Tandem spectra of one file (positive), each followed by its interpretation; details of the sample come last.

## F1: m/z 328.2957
70.0654   0.30 C4H8N+
72.0810   0.17 C4H10N+
84.0809   0.53 C5H10N+
112.1120   0.55 C7H14N+
127.1117   0.12 C8H15O+
128.1069   0.10 C7H14NO+
129.1385   0.12 C7H17N2+
198.1852   0.50 C12H24NO+
241.2273   0.29 C14H29N2O+
254.2112   0.15 C15H28NO2+
255.2429   0.48 C15H31N2O+
272.2693   0.63 C15H34N3O+
310.2844   0.25 C18H36N3O+
328.2955   1.00 C18H38N3O2+ (precursor)
Annotation: Best ion formula, uncertain: C18H38N3O2+. Estimated probability 0.87. tR 8.0 min.

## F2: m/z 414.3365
84.0808   0.09 C5H10N+
107.0855   0.02 C8H11+
112.0756   0.15 C6H10NO+
124.1121   0.02 C8H14N+
135.1165   0.02 C10H15+
142.1225   0.02 C8H16NO+
145.1010   0.02 C11H13+
147.1168   0.03 C11H15+
159.1170   0.03 C12H15+
161.1325   0.13 C12H17+
173.1328   0.02 C13H17+
255.2105   0.09 C19H27+
273.2209   0.09 C19H29O+
414.3366   1.00 C27H44NO2+ (precursor)
Annotation: Composition C27H44NO2+; not identified further. Estimated probability 1.00. tR 8.2 min.

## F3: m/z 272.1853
72.0810   0.63 C4H10N+
81.0699   0.14 C6H9+
84.0808   0.11 C5H10N+
95.0854   0.03
112.1121   0.03
115.0389   0.09 C5H7O3+
121.0648   0.07 C8H9O+
123.1167   0.27 C9H15+
127.1116   0.11 C8H15O+
140.1433   0.08 C9H18N+
184.1695   0.89 C11H22NO+
201.1960   0.04
255.2428   0.24
272.1852   1.00 C14H26NO4+ (precursor)
Annotation: Best ion formula, uncertain: C14H26NO4+. Estimated probability 0.86. tR 7.8 min.

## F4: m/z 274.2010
79.0544   0.08 C6H7+
81.0700   0.08 C6H9+
84.0809   0.64 C5H10N+
93.0700   0.04 C7H9+
95.0855   0.08 C7H11+
97.1012   0.09 C7H13+
107.0855   0.06 C8H11+
125.0962   0.05 C8H13O+
142.1227   0.13 C8H16NO+
188.0567   0.04
212.2010   1.00 C13H26NO+
238.1800   0.07 C14H24NO2+
256.1906   0.21 C14H26NO3+
274.2010   0.63 C14H28NO4+ (precursor)
Annotation: C14H28NO4+; most likely C14H27NO4 as [M+H]+. No structure assigned. Estimated probability 0.83. tR 7.8 min.
Structure candidates for C14H27NO4 [M+H]+, most likely first: CC1NC(CCCCCC(O)CC(=O)O)CCC1O (in silico) 0.15; other 0.85

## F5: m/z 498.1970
79.0544   0.03
81.0336   0.02
98.0600   0.03
117.0334   0.07 C8H5O+
124.0758   0.02
125.0597   0.12 C7H9O2+
142.0863   0.28 C7H12NO2+
145.0284   0.40 C9H5O2+
149.0597   0.03
160.0969   0.11 C7H14NO3+
177.0546   1.00 C10H9O3+
321.0964   0.03
339.1073   0.02
498.1969   0.04 C23H32NO11+ (precursor)
Annotation: Composition C23H32NO11+; not identified further. Likely class: Cinnamic acids and derivatives. Estimated probability 0.95. tR 7.7 min.

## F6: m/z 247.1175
81.0700   0.04
84.0808   0.04
85.0285   0.04
85.0648   1.00 C5H9O+
97.0284   0.36 C5H5O2+
109.0283   0.03
127.0391   0.09 C6H7O3+
133.1008   0.05 C10H13+
144.0810   0.04
170.0336   0.05
172.9521   0.04
181.0859   0.18 C10H13O3+
200.9835   0.04
226.0782   0.08
Annotation: Composition C11H19O6+; not identified further. Estimated probability 0.99. tR 8.1 min.

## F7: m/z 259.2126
72.0810   0.11 C4H10N+
73.0650   0.13 C4H9O+
84.0808   0.31 C5H10N+
85.0842   0.12
97.0284   0.15 C5H5O2+
130.0862   0.08 C6H12NO2+
144.1019   0.13 C7H14NO2+
145.1056   0.12
168.1132   0.08
185.1648   0.30 C10H21N2O+
186.1488   0.64 C10H20NO2+
203.1756   0.10 C10H23N2O2+
242.1862   0.08 C12H24N3O2+
259.2127   1.00 C12H27N4O2+ (precursor)
Annotation: Composition C12H27N4O2+; not identified further. Estimated probability 0.95. tR 8.1 min.

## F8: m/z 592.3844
84.0808   0.21 C5H10N+
85.0285   0.11 C4H5O2+
91.0391   0.10 C3H7O3+
133.1012   0.09 C10H13+
145.1011   0.08 C11H13+
147.1169   0.10 C11H15+
157.1013   0.16 C12H13+
159.1167   0.09 C12H15+
165.0908   0.09 C10H13O2+
253.1947   0.28 C19H25+
271.2055   0.08 C19H27O+
574.3738   0.94 C33H52NO7+
575.3598   0.11 C33H51O8+
592.3840   1.00 C33H54NO8+ (precursor)
Annotation: C33H54NO8+; most likely C33H53NO8 as [M+H]+. No structure assigned. Likely class: Steroids and steroid derivatives. Estimated probability 0.98. tR 8.2 min.
Structure candidates for C33H53NO8 [M+H]+, most likely first: CC1CNC2(OC3CC4C5CC=C6CC(OC7OC(CO)C(O)C(O)C7O)CCC6(C)C5CCC4(C)C3C2C)C(O)C1 (in silico) 0.15; other 0.85

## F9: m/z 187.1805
70.0655   0.07
71.0858   0.10 C5H11+
72.0811   0.57 C4H10N+
84.0809   0.05
86.0964   0.03
90.9477   0.04
99.0804   0.15 C6H11O+
123.9455   0.04
128.1070   0.05 C7H14NO+
146.0603   0.04
159.1128   0.03
163.9400   0.03
170.1540   1.00 C10H20NO+
187.1805   0.21 C10H23N2O+ (precursor)
Annotation: Formula C10H22N2O, ion [M+H]+. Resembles putrescine-C6:0 (CCCCCC(=O)NCCCCN) but not peak for peak; possibly an isomer. tR 7.7 min.

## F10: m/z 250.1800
91.0542   1.00 C7H7+
158.1176   0.31 C8H16NO2+
250.1800   0.97 C15H24NO2+ (precursor)
Annotation: Composition C15H24NO2+; not identified further. Estimated probability 1.00. tR 7.8 min.
Structure candidates, most likely first: C[N+](C)(CCCCCC(=O)O)Cc1ccccc1 as [M]+ (in silico) 0.09; CCOC(=O)C[N+](CC)(CC)Cc1ccccc1 as [M]+ (in silico) 0.04; 1-phenylmethoxy-3-piperidin-1-ylpropan-2-ol, OC(COCc1ccccc1)CN1CCCCC1 as [M+H]+ 0.04; other 0.83

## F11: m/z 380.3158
81.0698   0.02 C6H9+
84.0807   0.02 C5H10N+
91.0542   0.06 C7H7+
93.0699   0.03 C7H9+
115.0543   0.02 C9H7+
117.0698   0.23 C9H9+
135.0804   0.36 C9H11O+
218.0504   0.02
226.2166   0.05 C14H28NO+
228.2323   0.05 C14H30NO+
244.2271   0.09 C14H30NO2+
246.2426   0.03 C14H32NO2+
362.3059   0.01
380.3159   1.00 C23H42NO3+ (precursor)
Annotation: Composition C23H42NO3+; not identified further. Estimated probability 0.93. tR 8.3 min.

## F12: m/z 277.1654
72.0810   0.07 C4H10N+
91.0544   0.02 C7H7+ benzyl/tropylium
97.0761   0.02
114.1026   0.27 C5H12N3+ (*CCCCN=C(N)N)
115.0864   0.04 C5H11N2O+
119.0491   0.09 C8H7O+ (*C=Cc1ccc(O)cc1)
120.0807   0.03
131.1291   0.05 C5H15N4+ (*NCCCCN=C(N)N)
147.0440   1.00 C9H7O2+ coumaroyl acylium
217.0722   0.15
217.1335   0.08 C13H17N2O+
218.1177   0.06 C13H16NO2+ (*CCCCNC(=O)C=Cc1ccc(O)cc1)
260.1389   0.12 C14H18N3O2+
277.1654   0.57 C14H21N4O2+ (precursor)
Annotation: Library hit: Coumaroyl agmatine; C14H20N4O2; [M+H]+; NC(N)=NCCCCNC(=O)C=Cc1ccc(O)cc1. tR 7.6 min.

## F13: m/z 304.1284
84.0445   0.28 C4H6NO+
95.0604   0.07 C5H7N2+
114.0550   0.52 C5H8NO2+
118.0650   0.05 C8H8N+
130.0500   0.09 C5H8NO3+
130.0649   0.07 C9H8N+
141.0658   0.08 C6H9N2O2+
142.0499   1.00 C6H8NO3+
144.0444   0.05 C9H6NO+
169.0609   0.07 C7H9N2O3+
170.0448   0.19 C7H8NO4+
175.0864   0.05 C10H11N2O+
286.1181   0.34 C15H16N3O3+
287.1021   0.16 C15H15N2O4+
Annotation: C15H18N3O4+; most likely C15H17N3O4 as [M+H]+. No structure assigned. Likely class: Carboxylic acids and derivatives. Estimated probability 0.93. tR 8.0 min.
Structure candidates for C15H17N3O4 [M+H]+, most likely first: NC(=O)CCC(NCC(=O)c1c[nH]c2ccccc12)C(=O)O (in silico) 0.22; other 0.78

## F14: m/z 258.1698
81.0700   0.01
84.0808   1.00 C5H10N+
95.0855   0.01
123.1166   0.01
144.1019   0.70 C7H14NO2+
240.1956   0.04
258.1696   0.81 C13H24NO4+ (precursor)
Annotation: Composition C13H24NO4+; not identified further. Estimated probability 0.97. tR 8.0 min.

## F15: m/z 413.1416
70.0654   0.05
72.0811   0.02
74.0602   0.02 C3H8NO+
84.0808   0.04
85.0286   0.02 C4H5O2+
86.0965   0.04
102.0547   0.02 C4H8NO2+
119.0351   0.02 C5H3N4+
120.0655   0.11 C4H10NO3+ (*NC(C(=O)O)C(C)O)
136.0618   1.00 C5H6N5+ protonated adenine
162.0411   0.72 C6H4N5O+
210.0760   0.01
268.1037   0.02
281.0988   0.54 C10H13N6O4+ (*n1cnc2c(NC(=O)NC(C(=O)O)C(C)O)ncnc21)
Annotation: Level 2: N6-Threonylcarbamoyladenosine | C15H20N6O8 | [M+H]+ | CC(O)C(NC(=O)Nc1ncnc2c1ncn2C1OC(CO)C(O)C1O)C(=O)O. tR 8.1 min.

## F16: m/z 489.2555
70.0654   0.26 C4H8N+
72.0810   1.00 C4H10N+
84.0445   0.24 C4H6NO+
84.0809   0.42 C5H10N+
86.0965   0.41 C5H12N+
102.0550   0.23 C4H8NO2+
144.0660   0.24 C6H10NO3+
162.0760   0.47 C6H12NO4+
177.0547   0.13 C10H9O3+
201.1232   0.42 C9H17N2O3+
229.1183   0.71 C10H17N2O4+
261.1445   0.56 C11H21N2O5+
327.1414   0.18 C14H21N3O6+•
489.2611   0.24 C21H37N4O9+ (precursor)
Annotation: C21H37N4O9+; most likely C21H36N4O9 as [M+H]+. No structure assigned. Estimated probability 0.98. tR 7.8 min.

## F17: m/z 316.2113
72.0810   0.01
81.0700   0.11 C6H9+
84.0809   0.09 C5H10N+
86.0965   0.02
95.0856   0.02
102.0914   1.00 C5H12NO+
112.1122   0.02
115.0390   0.05 C5H7O3+
116.0705   0.01
123.1168   0.21 C9H15+
128.1069   0.04 C7H14NO+
184.1698   0.02
299.2689   0.01
316.2116   0.37 C16H30NO5+ (precursor)
Annotation: C16H30NO5+; most likely C16H29NO5 as [M+H]+. No structure assigned. Likely class: Fatty Acyls. Estimated probability 0.90. tR 7.7 min.
Structure candidates for C16H29NO5 [M+H]+, most likely first: COC(=O)CCC(=O)OCCN1C(C)(C)CC(O)CC1(C)C 0.11; CC1(C)CC(OC(=O)CCCC(=O)O)CC(C)(C)N1CCO (in silico) 0.03; COC(=O)CCC(=O)OC1CC(C)(C)N(CCO)C(C)(C)C1 (in silico) 0.03; other 0.83

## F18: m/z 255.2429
72.0810   0.81 C4H10N+
84.0809   0.02
109.1012   0.01
127.1117   0.08 C8H15O+
184.1696   1.00 C11H22NO+
255.2429   0.38 C15H31N2O+ (precursor)
Annotation: Composition C15H31N2O+; not identified further. Estimated probability 0.99. tR 7.8 min.
Structure candidates for C15H30N2O [M+H]+, most likely first: CCCCCCCC(=O)NCCCN1CCCC1 (in silico) 0.15; other 0.85

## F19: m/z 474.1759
81.0700   0.05 C6H9+
84.0808   0.09 C5H10N+
86.0965   0.05 C5H12N+
99.0440   0.07 C5H7O2+
117.0334   0.05 C8H5O+
123.1168   0.07 C9H15+
145.0284   0.36 C9H5O2+
145.0646   0.04 C10H9O+
177.0546   1.00 C10H9O3+
203.0549   0.08 C8H11O6+
216.1233   0.06 C10H18NO4+
260.1125   0.23 C11H18NO6+
312.1222   0.17 C18H18NO4+
345.1308   0.17
Annotation: Composition C24H28NO9+; not identified further. Estimated probability 0.90. tR 8.2 min.

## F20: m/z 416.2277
81.0700   0.29 C6H9+
84.0808   0.24 C5H10N+
95.0855   0.05 C7H11+
99.0440   0.26 C5H7O2+
101.0233   0.04 C4H5O3+
102.0913   0.22 C5H12NO+
115.0389   0.19 C5H7O3+
123.1167   0.57 C9H15+
145.0495   0.43 C6H9O4+
159.0652   0.38 C7H11O4+
202.1073   0.91 C9H16NO4+
216.1231   1.00 C10H18NO4+
242.1382   0.05 C12H20NO4+
416.2279   0.80 C20H34NO8+ (precursor)
Annotation: C20H34NO8+; most likely C20H33NO8 as [M+H]+. No structure assigned. Estimated probability 0.94. tR 7.9 min.

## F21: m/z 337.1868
70.0653   0.04
72.0810   0.07 C4H10N+
84.0809   0.07 C5H10N+
102.0913   0.04
114.1026   0.23 C5H12N3+
115.0866   0.04
117.0335   0.03
131.1289   0.05 C5H15N4+
145.0284   0.30 C9H5O2+
177.0546   1.00 C10H9O3+
247.1439   0.06 C14H19N2O2+
290.1492   0.18 C15H20N3O3+
307.1758   0.55 C15H23N4O3+
319.1759   0.19 C16H23N4O3+
Annotation: C16H25N4O4+; most likely C16H24N4O4 as [M+H]+. No structure assigned. Likely class: Cinnamic acids and derivatives. Estimated probability 0.96. tR 7.7 min.

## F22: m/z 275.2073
72.0810   0.12 C4H10N+
73.0650   0.09 C4H9O+
84.0810   0.07 C5H10N+
102.0550   0.05 C4H8NO2+
103.0753   0.12 C5H11O2+
127.0754   0.05 C7H11O2+
156.1020   0.21 C8H14NO2+
168.1131   0.12
201.1596   0.30 C10H21N2O2+
202.1438   0.54 C10H20NO3+
219.1707   0.11 C10H23N2O3+
244.1649   0.04 C11H22N3O3+
258.1805   0.08 C12H24N3O3+
275.2072   1.00 C12H27N4O3+ (precursor)
Annotation: C12H27N4O3+; most likely C12H26N4O3 as [M+H]+. No structure assigned. Likely class: Carboxylic acids and derivatives. Estimated probability 0.83. tR 7.6 min.

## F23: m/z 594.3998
84.0808   0.32 C5H10N+
85.0284   0.13 C4H5O2+
91.0389   0.12 C3H7O3+
107.0854   0.10 C8H11+
131.0855   0.12 C10H11+
145.1011   0.13 C11H13+
147.1167   0.23 C11H15+
159.1168   0.14 C12H15+
161.1325   0.50 C12H17+
173.1324   0.10 C13H17+
255.2105   0.66 C19H27+
435.2738   0.19 C25H39O6+
576.3895   1.00 C33H54NO7+
594.4000   0.29 C33H56NO8+ (precursor)
Annotation: C33H56NO8+; most likely C33H55NO8 as [M+H]+. No structure assigned. Estimated probability 0.97. tR 8.2 min.
Structure candidates for C33H55NO8 [M+H]+, most likely first: CC1CNC2(OC3CC4C5CCC6CC(OC7OC(CO)C(O)C(O)C7O)CCC6(C)C5CCC4(C)C3C2C)C(O)C1 (in silico) 0.12; other 0.88

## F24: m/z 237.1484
79.0544   0.34 C6H7+
81.0700   0.17 C6H9+
85.0648   0.22
91.0542   0.23 C7H7+
93.0699   0.40 C7H9+
117.0698   0.20 C9H9+
121.0648   0.60 C8H9O+
131.0855   0.27 C10H11+
135.0803   0.34 C9H11O+
163.0754   0.22 C10H11O2+
173.1324   0.28 C13H17+
201.1273   0.20 C14H17O+
219.1379   0.22 C14H19O2+
237.1484   1.00 C14H21O3+ (precursor)
Annotation: Level 3: related to the [M+H]+ ion of 8-[3-oxo-2-[(E)-pent-2-enyl]cyclopenten-1-yl]octanoic acid, CCC=CCC1=C(CCCCCCCC(=O)O)CCC1=O, with -C4H8 (-56.0626 Da). Likely C14H20O3, observed as [M+H]+. The scaffold is a hypothesis. tR 7.9 min.

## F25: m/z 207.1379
93.0699   0.12 C7H9+
95.0855   1.00 C7H11+
105.0698   0.18 C8H9+
107.0855   0.23 C8H11+
119.0855   0.32 C9H11+
121.1012   0.21 C9H13+
123.0804   0.65 C8H11O+
147.1168   0.19 C11H15+
149.0961   0.65 C10H13O+
161.1325   0.27 C12H17+
165.0909   0.11 C10H13O2+
165.1274   0.14 C11H17O+
189.1273   0.31 C13H17O+
207.1380   0.54 C13H19O2+ (precursor)
Annotation: Composition C13H19O2+; not identified further. Estimated probability 1.00. tR 8.2 min.
Structure candidates for C13H18O2 [M+H]+, most likely first: 4-Oxo-b-ionone, CC(=O)C=CC1=C(C)C(=O)CCC1(C)C 0.08; 3,5,5-trimethyl-4-[(E)-3-oxobut-1-enyl]cyclohex-2-en-1-one, CC(=O)C=CC1C(C)=CC(=O)CC1(C)C 0.05; other 0.87

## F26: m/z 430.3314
95.0855   0.03 C7H11+
98.0965   0.03 C6H12N+
140.1069   0.08 C8H14NO+
145.1012   0.03 C11H13+
157.1013   0.06 C12H13+
159.0652   0.03
159.1169   0.03 C12H15+
162.1277   0.19 C11H16N+
216.1233   0.06
253.1950   0.06 C19H25+
271.2054   0.05 C19H27O+
394.3107   0.05 C27H40NO+
412.3211   0.28 C27H42NO2+
430.3316   1.00 C27H44NO3+ (precursor)
Annotation: Composition C27H44NO3+; not identified further. Likely class: Steroids and steroid derivatives. Estimated probability 0.98. tR 8.3 min.

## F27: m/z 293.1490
84.0809   0.08 C5H10N+
91.0542   0.03
119.0491   0.13 C8H7O+
130.0863   0.07 C6H12NO2+
147.0440   1.00 C9H7O2+
147.1127   0.11 C6H15N2O2+
230.1178   0.03
293.1491   0.07 C15H21N2O4+ (precursor)
Annotation: C15H21N2O4+; most likely C15H20N2O4 as [M+H]+. No structure assigned. Likely class: Cinnamic acids and derivatives. Estimated probability 1.00. tR 7.7 min.
Structure candidates for C15H20N2O4 [M+H]+, most likely first: NC(CCCCNC(=O)C=Cc1ccc(O)cc1)C(=O)O (in silico) 0.25; other 0.75

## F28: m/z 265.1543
72.0811   0.05 C4H10N+ (*CCCCN)
84.0808   0.02
89.0385   0.01
89.1074   0.04 C4H13N2+ (*NCCCCN)
98.0602   0.01 C5H8NO+
115.0866   0.02 C5H11N2O+ (*C(=O)NCCCCN)
117.0335   0.06 C8H5O+
120.0808   0.01
145.0285   0.40 C9H5O2+
149.0599   0.03
163.0387   0.02
177.0547   1.00 C10H9O3+ feruloyl acylium
248.1281   0.08 C14H18NO3+
265.1545   0.14 C14H21N2O3+ (precursor)
Annotation: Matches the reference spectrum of Feruloylputrescine. Formula C14H20N2O3, ion [M+H]+, structure COc1cc(C=CC(=O)NCCCCN)ccc1O. tR 7.7 min.

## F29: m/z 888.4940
73.0287   0.18 C3H5O2+
85.0285   0.15 C4H5O2+
97.0285   0.13 C5H5O2+
98.0965   0.11 C6H12N+
112.1121   0.08 C7H14N+
138.1278   0.09 C9H16N+
140.1070   0.43 C8H14NO+
161.1326   0.09 C12H17+
162.1278   1.00 C11H16N+
166.1228   0.08 C10H16NO+
255.2107   0.08 C19H27+
432.3474   0.11 C27H46NO3+
870.4838   0.11 C44H72NO16+
888.4962   0.92 C44H74NO17+ (precursor)
Annotation: C44H74NO17+; most likely C44H73NO17 as [M+H]+. No structure assigned. Likely class: Steroids and steroid derivatives. Estimated probability 0.97. tR 8.3 min.

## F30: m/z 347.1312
81.0700   0.04 C6H9+
84.0809   0.07
97.0648   0.05 C6H9O+
123.1167   0.03
185.0419   0.04 C6H10NaO5+
185.0781   0.10 C7H14NaO4+
202.1082   0.04
203.0527   0.11 C6H12NaO6+
215.0706   0.03
259.0963   0.07
279.0747   0.14
285.1309   0.06 C12H22NaO6+
301.1249   0.90 C12H22NaO7+
347.1310   1.00 C13H24NaO9+ (precursor)
Annotation: C13H24NaO9+; most likely C13H24O9 as [M+Na]+. No structure assigned. Estimated probability 0.93. tR 8.2 min.
Structure candidates for C13H24O9 [M+Na]+, most likely first: O=C(O)C(O)CCCCCOC1OC(CO)C(O)C(O)C1O (in silico) 0.11; other 0.89

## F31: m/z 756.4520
85.0285   0.11 C4H5O2+
95.0855   0.04 C7H11+
97.0284   0.06 C5H5O2+
98.0963   0.06 C6H12N+
112.1120   0.05 C7H14N+
127.0389   0.04 C6H7O3+
138.1276   0.04 C9H16N+
140.1069   0.22 C8H14NO+
161.1325   0.05 C12H17+
162.1277   0.53 C11H16N+
166.1227   0.04 C10H16NO+
255.2104   0.05 C19H27+
738.4424   0.18 C39H64NO12+
756.4529   1.00 C39H66NO13+ (precursor)
Annotation: C39H66NO13+; most likely C39H65NO13 as [M+H]+. No structure assigned. Likely class: Steroids and steroid derivatives. Estimated probability 0.99. tR 8.3 min.

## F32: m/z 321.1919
72.0810   0.04
114.1026   0.04 C5H12N3+
115.0865   0.02 C5H11N2O+
117.0335   0.04 C8H5O+
128.1181   0.17 C6H14N3+
129.1022   0.07 C6H13N2O+
145.0284   0.36 C9H5O2+
177.0546   1.00 C10H9O3+
247.1438   0.11 C14H19N2O2+
248.1279   0.10 C14H18NO3+
265.1544   0.04
290.1491   0.04 C15H20N3O3+
304.1648   0.07 C16H22N3O3+
321.1917   0.57 C16H25N4O3+ (precursor)
Annotation: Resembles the [M+H]+ spectrum of Feruloyl agmatine (COc1cc(C=CC(=O)NCCCCN=C(N)N)ccc1O, m/z 307.1765); the precursor differs by +CH2. Likely C16H24N4O3, observed as [M+H]+. Treat the relationship as a lead only. tR 7.9 min.

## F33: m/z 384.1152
85.0285   0.01
136.0617   0.13 C5H6N5+ protonated adenine
148.0618   0.03 C6H6N5+
162.0774   0.23 C7H8N5+
188.0566   0.10 C8H6N5O+
192.0515   0.12 C7H6N5O2+
206.0672   0.06 C8H8N5O2+
234.0620   0.12 C9H8N5O3+
252.0725   1.00 C9H10N5O4+ (*n1cnc2c(NC(CC(=O)O)C(=O)O)ncnc21)
384.1148   0.17 C14H18N5O8+ (precursor)
Annotation: C14H17N5O8, seen as [M+H]+. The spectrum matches S-N6-succinyladenosine, O=C(O)CC(Nc1ncnc2c1ncn2C1OC(CO)C(O)C1O)C(=O)O (MSI level 2). Compound class: Nucleosides, nucleotides, and analogues / Purine nucleosides. tR 8.2 min.

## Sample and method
Source: Solanum lycopersicum
MS platform: Q Exactive
Method: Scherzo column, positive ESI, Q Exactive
Material: Seedling
Extract: methanol-water (1:1)
Time: 48h
Title: Tomato Endophyte Positive Mode
Tags: Tomato, Endophyte
